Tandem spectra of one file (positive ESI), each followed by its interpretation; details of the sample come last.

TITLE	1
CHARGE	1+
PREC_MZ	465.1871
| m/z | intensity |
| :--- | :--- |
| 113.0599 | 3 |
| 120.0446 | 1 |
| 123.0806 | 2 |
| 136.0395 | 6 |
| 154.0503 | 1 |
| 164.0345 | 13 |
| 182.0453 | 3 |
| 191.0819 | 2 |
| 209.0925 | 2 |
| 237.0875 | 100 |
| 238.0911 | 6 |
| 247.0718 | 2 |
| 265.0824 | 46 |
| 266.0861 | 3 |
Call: Ion C22H29N2O9+, likely [M+H]+ of C22H28N2O9; structure open. tR 6.8 min.
Peak assignments: 265.0824 = C12H13N2O5+ | 237.0875 = C11H13N2O4+ | 164.0345 = C8H6NO3+ | 136.0395 = C7H6NO2+
Ranked candidates for C22H28N2O9 [M+H]+: USF-19A, CC(C)C(=O)OC1C(C)OC(=O)C(NC(=O)c2cccc(NC=O)c2O)C(C)OC(=O)C1C: 0.10 | CCC(=O)OC1C(C)OC(=O)C(NC(=O)c2cccc(NC=O)c2O)C(C)OC(=O)C1CC (in silico): 0.03 | none of these: 0.87

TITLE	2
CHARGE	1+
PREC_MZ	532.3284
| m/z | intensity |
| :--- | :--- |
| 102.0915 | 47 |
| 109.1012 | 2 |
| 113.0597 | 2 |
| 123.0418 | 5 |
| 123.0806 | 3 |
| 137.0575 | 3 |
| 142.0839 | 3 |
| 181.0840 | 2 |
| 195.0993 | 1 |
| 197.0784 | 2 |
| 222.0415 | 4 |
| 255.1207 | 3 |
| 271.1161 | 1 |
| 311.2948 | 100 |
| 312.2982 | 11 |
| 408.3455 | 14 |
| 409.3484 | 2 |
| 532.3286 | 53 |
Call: No confident match or formula. tR 8.0 min.

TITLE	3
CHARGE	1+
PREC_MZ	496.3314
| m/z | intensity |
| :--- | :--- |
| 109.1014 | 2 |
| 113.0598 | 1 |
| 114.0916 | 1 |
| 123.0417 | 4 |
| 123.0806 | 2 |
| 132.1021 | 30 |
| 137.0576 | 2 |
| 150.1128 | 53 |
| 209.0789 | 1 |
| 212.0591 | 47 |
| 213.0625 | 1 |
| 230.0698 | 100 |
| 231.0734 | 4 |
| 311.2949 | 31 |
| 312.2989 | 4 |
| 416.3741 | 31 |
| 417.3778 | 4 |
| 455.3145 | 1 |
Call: Ion C24H50NO7S+, likely [M+H]+ of C24H49NO7S; structure open. tR 8.0 min.
Peak assignments: 416.3741 = C24H50NO4+ loss of SO3 | 311.2949 = C20H39O2+ loss of C4H11NO5S | 230.0698 = C6H16NO6S+ | 212.0591 = C6H14NO5S+ | 150.1128 = C6H16NO3+ | 132.1021 = C6H14NO2+
Ranked candidates for C24H49NO7S [M+H]+: CCCCCCCCCCCCCCCCCC(=O)OCCN(CCO)CCOS(=O)(=O)O (in silico): 0.21 | none of these: 0.79

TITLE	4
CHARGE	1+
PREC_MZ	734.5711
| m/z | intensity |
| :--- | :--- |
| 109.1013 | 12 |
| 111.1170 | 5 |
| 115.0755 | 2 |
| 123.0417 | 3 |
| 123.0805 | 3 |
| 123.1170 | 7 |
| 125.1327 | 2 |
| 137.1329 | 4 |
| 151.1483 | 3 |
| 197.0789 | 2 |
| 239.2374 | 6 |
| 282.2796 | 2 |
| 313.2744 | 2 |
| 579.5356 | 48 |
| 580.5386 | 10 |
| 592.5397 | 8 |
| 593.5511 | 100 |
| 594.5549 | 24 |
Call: phosphatidylethanolamine; PE 35:0; C40H80NO8P; [M+H]+. tR 8.2 min.
Peak assignments: 593.5511 = C38H73O4+ loss of C2H8NO4P | 579.5356 = C37H71O4+ loss of C3H10NO4P | 239.2374 = C16H31O+ | 137.1329 = C10H17+ | 123.1170 = C9H15+ | 111.1170 = C8H15+ | 109.1013 = C8H13+

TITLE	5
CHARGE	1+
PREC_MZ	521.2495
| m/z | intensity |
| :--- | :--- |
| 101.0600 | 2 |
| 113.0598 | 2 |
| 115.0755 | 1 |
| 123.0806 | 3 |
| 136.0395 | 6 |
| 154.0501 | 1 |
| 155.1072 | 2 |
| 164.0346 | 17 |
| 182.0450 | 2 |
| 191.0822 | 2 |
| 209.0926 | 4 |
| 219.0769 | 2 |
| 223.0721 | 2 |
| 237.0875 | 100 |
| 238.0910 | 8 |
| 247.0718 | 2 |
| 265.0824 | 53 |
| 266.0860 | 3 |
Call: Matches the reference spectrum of Antimycin A3. Formula C26H36N2O9, ion [M+H]+, structure CCCCC1C(=O)OC(C)C(NC(=O)c2cccc(NC=O)c2O)C(=O)OC(C)C1OC(=O)CC(C)C. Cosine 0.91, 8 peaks. tR 7.8 min.
Peak assignments: 265.0824 = C12H13N2O5+ | 247.0718 = C12H11N2O4+ | 237.0875 = C11H13N2O4+ | 219.0769 = C11H11N2O3+ | 209.0926 = C10H13N2O3+ | 191.0822 = C10H11N2O2+ | 164.0346 = C8H6NO3+ (piece *C(=O)c1cccc(NC=O)c1O) | 155.1072 = C9H15O2+ | 136.0395 = C7H6NO2+ (piece *c1cccc(NC=O)c1O)

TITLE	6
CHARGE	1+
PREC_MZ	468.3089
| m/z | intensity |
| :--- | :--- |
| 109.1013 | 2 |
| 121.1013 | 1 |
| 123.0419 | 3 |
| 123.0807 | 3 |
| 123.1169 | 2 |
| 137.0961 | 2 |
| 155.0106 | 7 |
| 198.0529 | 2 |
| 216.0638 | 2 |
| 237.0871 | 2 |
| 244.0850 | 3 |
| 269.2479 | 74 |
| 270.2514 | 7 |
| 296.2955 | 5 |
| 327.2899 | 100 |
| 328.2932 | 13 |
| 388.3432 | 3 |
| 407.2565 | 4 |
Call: Fragments are those of a lysophosphatidylethanolamine. Mass fits LPE 17:0, C22H46NO7P, as [M+H]+. Branching and the place of the chain on the backbone are not determined. tR 7.4 min.
Peak assignments: 327.2899 = C20H39O3+ loss of C2H8NO4P | 296.2955 = C19H38NO+ loss of C3H9O6P | 269.2479 = C17H33O2+ loss of C5H14NO5P | 155.0106 = C3H8O5P+

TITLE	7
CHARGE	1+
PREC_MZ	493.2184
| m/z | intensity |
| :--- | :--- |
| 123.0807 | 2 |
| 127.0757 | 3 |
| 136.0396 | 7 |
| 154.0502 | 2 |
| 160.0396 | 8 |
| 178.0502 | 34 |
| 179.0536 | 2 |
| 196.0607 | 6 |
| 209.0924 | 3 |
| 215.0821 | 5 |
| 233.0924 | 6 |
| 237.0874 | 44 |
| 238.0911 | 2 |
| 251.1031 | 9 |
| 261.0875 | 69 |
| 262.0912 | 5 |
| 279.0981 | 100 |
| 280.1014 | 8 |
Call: Ion C24H33N2O9+, likely [M+H]+ of C24H32N2O9; structure open. tR 7.1 min.
Peak assignments: 279.0981 = C13H15N2O5+ | 261.0875 = C13H13N2O4+ | 251.1031 = C12H15N2O4+ | 237.0874 = C11H13N2O4+ | 233.0924 = C12H13N2O3+ | 215.0821 = C12H11N2O2+ | 196.0607 = C9H10NO4+ | 178.0502 = C9H8NO3+ | 160.0396 = C9H6NO2+ | 136.0396 = C7H6NO2+

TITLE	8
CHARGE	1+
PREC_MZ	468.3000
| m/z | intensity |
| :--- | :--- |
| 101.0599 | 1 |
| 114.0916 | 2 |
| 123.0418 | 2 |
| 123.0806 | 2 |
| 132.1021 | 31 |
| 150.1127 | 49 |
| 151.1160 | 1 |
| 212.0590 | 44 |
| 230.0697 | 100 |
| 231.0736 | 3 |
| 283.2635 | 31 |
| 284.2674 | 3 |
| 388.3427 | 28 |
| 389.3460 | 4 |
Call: Ion C22H46NO7S+, likely [M+H]+ of C22H45NO7S; structure open. tR 7.6 min.
Peak assignments: 388.3427 = C22H46NO4+ loss of SO3 | 283.2635 = C18H35O2+ loss of C4H11NO5S | 230.0697 = C6H16NO6S+ | 212.0590 = C6H14NO5S+ | 150.1127 = C6H16NO3+ | 132.1021 = C6H14NO2+
Ranked candidates for C22H45NO7S [M+H]+: CCCCCCCCCCCCCCCC(=O)OCCN(CCO)CCOS(=O)(=O)O (in silico): 0.22 | none of these: 0.78

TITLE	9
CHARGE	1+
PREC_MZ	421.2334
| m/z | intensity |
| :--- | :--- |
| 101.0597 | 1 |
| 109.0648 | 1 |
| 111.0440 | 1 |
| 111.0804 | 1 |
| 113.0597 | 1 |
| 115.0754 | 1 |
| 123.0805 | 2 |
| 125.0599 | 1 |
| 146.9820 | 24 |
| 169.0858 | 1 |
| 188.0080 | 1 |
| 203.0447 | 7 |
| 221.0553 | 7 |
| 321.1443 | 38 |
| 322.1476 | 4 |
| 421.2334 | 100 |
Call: Ion C18H39NaO7P+, likely [M+Na]+ of C18H39O7P; structure open. tR 7.5 min.
Peak assignments: 421.2334 = precursor | 321.1443 = C12H27NaO6P+ loss of C6H12O | 221.0553 = C6H15NaO5P+ | 203.0447 = C6H13NaO4P+ | 146.9820 = C2H5NaO4P+
Ranked candidates for C18H39O7P [M+Na]+: Tri(butoxyethyl)phosphate, CCCCOCCOP(=O)(OCCOCCCC)OCCOCCCC: 0.17 | none of these: 0.83

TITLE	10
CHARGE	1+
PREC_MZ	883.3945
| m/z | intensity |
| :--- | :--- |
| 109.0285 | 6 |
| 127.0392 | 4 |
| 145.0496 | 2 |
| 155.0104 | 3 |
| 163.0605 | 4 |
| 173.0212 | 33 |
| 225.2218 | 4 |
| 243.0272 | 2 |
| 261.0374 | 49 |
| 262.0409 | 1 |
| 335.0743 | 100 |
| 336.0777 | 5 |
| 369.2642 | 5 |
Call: No confident match or formula. tR 6.5 min.

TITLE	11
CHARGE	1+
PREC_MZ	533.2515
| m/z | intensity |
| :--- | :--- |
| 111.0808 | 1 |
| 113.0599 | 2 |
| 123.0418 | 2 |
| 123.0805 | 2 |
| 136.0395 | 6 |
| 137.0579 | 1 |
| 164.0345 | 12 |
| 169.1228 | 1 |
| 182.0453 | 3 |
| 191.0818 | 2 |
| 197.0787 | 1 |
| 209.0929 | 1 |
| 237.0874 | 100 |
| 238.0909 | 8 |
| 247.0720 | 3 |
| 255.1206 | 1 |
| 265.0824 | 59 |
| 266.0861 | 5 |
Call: Composition C27H37N2O9+; not identified further. Class: Benzene and substituted derivatives. tR 7.8 min.
Peak assignments: 265.0824 = C12H13N2O5+ | 237.0874 = C11H13N2O4+ | 164.0345 = C8H6NO3+ | 136.0395 = C7H6NO2+

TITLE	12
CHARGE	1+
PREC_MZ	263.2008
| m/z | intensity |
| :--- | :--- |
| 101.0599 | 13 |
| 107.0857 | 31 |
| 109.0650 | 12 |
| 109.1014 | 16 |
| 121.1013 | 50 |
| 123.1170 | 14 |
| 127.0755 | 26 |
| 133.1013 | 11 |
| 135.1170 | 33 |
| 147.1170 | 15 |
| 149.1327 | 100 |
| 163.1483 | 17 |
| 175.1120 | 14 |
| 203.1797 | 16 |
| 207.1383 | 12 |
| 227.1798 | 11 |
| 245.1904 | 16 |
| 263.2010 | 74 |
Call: Composition C17H27O2+; not identified further. tR 6.4 min.
Peak assignments: 263.2010 = precursor | 245.1904 = C17H25O+ loss of H2O | 227.1798 = C17H23+ loss of 2 H2O | 207.1383 = C13H19O2+ loss of C4H8 | 203.1797 = C15H23+ loss of C2H4O2 | 175.1120 = C12H15O+ loss of C5H12O | 163.1483 = C12H19+ loss of C5H8O2 | 149.1327 = C11H17+ loss of C6H10O2 | 147.1170 = C11H15+ loss of C6H12O2 | 135.1170 = C10H15+ loss of C7H12O2 | 133.1013 = C10H13+ loss of C7H14O2 | 127.0755 = C7H11O2+ loss of C10H16 | 123.1170 = C9H15+ loss of C8H12O2 | 121.1013 = C9H13+ loss of C8H14O2 | 109.1014 = C8H13+ loss of C9H14O2 | 109.0650 = C7H9O+ loss of C10H18O | 107.0857 = C8H11+ loss of C9H16O2 | 101.0599 = C5H9O2+ loss of C12H18

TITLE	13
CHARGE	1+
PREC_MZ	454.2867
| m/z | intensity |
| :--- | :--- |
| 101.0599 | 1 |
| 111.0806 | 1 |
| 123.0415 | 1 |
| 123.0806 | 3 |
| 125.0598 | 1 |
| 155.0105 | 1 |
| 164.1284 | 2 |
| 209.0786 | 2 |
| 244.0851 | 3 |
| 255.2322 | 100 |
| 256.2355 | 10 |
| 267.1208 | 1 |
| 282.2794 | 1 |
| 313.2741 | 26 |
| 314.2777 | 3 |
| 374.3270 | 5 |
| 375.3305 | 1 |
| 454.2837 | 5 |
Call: Unassigned. tR 7.2 min.

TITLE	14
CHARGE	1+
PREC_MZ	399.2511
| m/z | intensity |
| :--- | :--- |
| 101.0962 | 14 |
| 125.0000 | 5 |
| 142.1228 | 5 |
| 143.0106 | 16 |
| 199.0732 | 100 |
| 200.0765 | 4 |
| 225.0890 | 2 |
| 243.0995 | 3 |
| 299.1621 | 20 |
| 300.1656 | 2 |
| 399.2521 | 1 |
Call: Level 2: Tri(butoxyethyl)phosphate | C18H39O7P | [M+H]+ | CCCCOCCOP(=O)(OCCOCCCC)OCCOCCCC. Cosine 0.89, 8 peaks. tR 7.5 min.
Peak assignments: 399.2521 = precursor | 299.1621 = C12H28O6P+ (piece *OP(=O)(OCCOCCCC)OCCOCCCC) | 243.0995 = C8H20O6P+ loss of C10H20O | 225.0890 = C8H18O5P+ loss of C10H22O2 | 199.0732 = C6H16O5P+ | 143.0106 = C2H8O5P+ | 125.0000 = C2H6O4P+

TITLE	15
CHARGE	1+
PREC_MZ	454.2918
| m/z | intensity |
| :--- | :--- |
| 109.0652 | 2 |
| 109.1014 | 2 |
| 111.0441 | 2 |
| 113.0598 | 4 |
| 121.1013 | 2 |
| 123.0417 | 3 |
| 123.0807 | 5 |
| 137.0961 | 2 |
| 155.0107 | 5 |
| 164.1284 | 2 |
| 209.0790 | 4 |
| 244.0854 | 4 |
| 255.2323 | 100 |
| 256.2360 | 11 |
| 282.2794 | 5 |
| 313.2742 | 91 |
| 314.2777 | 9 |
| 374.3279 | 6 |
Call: LPE 16:0, C21H44NO7P, [M+H]+; lysophosphatidylethanolamine by its class-specific fragments. tR 7.2 min.
Peak assignments: 374.3279 = C21H44NO4+ loss of HPO3 | 313.2742 = C19H37O3+ loss of C2H8NO4P | 282.2794 = C18H36NO+ loss of C3H9O6P | 255.2323 = C16H31O2+ loss of C5H14NO5P | 155.0107 = C3H8O5P+ | 123.0807 = C8H11O+

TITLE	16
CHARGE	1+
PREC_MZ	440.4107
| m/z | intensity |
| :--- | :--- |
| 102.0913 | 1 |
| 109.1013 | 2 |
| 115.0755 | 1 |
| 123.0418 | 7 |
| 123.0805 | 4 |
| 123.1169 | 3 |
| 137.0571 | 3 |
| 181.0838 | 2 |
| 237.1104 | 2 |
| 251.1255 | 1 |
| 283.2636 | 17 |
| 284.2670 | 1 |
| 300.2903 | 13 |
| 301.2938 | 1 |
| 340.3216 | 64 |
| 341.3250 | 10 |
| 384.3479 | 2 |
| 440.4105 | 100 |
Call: Ion C27H54NO3+, likely [M+H]+ of C27H53NO3; structure open. tR 7.5 min.
Peak assignments: 440.4105 = precursor | 340.3216 = C21H42NO2+ loss of C6H12O | 300.2903 = C18H38NO2+ loss of C9H16O | 283.2636 = C18H35O2+ loss of C9H19NO | 123.1169 = C9H15+ | 123.0805 = C8H11O+
Ranked candidates for C27H53NO3 [M+H]+: CCCCCCCCCCCCCCCC(=O)OCCN1C(C)(C)CC(O)CC1(C)C (in silico): 0.21 | none of these: 0.79

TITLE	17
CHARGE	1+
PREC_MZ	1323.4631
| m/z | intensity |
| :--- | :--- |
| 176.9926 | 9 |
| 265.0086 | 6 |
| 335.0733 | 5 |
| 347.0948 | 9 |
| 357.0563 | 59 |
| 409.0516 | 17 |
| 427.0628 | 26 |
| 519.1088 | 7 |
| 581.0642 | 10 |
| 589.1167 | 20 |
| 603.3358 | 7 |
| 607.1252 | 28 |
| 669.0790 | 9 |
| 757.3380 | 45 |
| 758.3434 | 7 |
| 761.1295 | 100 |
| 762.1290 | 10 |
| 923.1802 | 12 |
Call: No annotation. tR 6.6 min.

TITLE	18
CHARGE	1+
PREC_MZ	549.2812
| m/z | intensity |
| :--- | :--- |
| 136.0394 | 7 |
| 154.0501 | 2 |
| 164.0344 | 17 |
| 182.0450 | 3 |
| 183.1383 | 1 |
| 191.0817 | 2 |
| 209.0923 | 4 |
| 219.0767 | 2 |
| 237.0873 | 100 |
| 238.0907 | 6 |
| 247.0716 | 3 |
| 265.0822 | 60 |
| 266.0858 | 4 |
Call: [M+H]+, C28H40N2O9, CCCCCCC1C(=O)OC(C)C(NC(=O)c2cccc(NC=O)c2O)C(=O)OC(C)C1OC(=O)CC(C)C, Antimycin A [level 2]. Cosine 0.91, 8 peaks. tR 8.0 min.
Peak assignments: 265.0822 = C12H13N2O5+ | 247.0716 = C12H11N2O4+ | 237.0873 = C11H13N2O4+ | 219.0767 = C11H11N2O3+ | 209.0923 = C10H13N2O3+ | 191.0817 = C10H11N2O2+ | 183.1383 = C11H19O2+ | 164.0344 = C8H6NO3+ (piece *C(=O)c1cccc(NC=O)c1O) | 136.0394 = C7H6NO2+ (piece *c1cccc(NC=O)c1O)

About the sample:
Organism: Streptomyces sp.
Instrument: Q Exactive
Method: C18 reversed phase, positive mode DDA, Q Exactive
Material: culture extract
Extract: methanol
Medium: ISP-2 agar
Time: 14 days
Dataset: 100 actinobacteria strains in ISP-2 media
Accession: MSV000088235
